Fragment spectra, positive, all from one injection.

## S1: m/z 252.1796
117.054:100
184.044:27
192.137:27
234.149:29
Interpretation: Composition C11H26NO5+; not identified further. Another ion of the same compound would help confirm this. tR 377 s.
Peak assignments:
117.054 = C5H9O3+

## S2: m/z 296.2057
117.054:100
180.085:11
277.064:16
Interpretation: Composition C13H30NO6+; not identified further. tR 385 s.
Peak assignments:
180.085 = C6H14NO5+
117.054 = C5H9O3+

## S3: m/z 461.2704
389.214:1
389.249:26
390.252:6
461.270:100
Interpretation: Likely formula C21H42O9 ([M+Na]+, ion C21H42NaO9+). tR 391 s.
Ranked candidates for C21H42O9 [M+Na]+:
CCCCCCOCCOCCOCCOCCOCCOCCOCCC(=O)O 0.47
CC(O)COC(C)COC(C)COC(C)COC(C)COC(C)COCCC(=O)O 0.06
CC(O)COC(C)COC(C)COC(C)COC(C)COC(C)COC(C)C(=O)O (in silico) 0.03
something else 0.44
Peak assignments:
461.270 = C21H42NaO9+ (precursor)
389.249 = C18H38NaO7+

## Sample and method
Source given for the study: environmental samples
Instrument: LTQ Orbitrap Elite
Run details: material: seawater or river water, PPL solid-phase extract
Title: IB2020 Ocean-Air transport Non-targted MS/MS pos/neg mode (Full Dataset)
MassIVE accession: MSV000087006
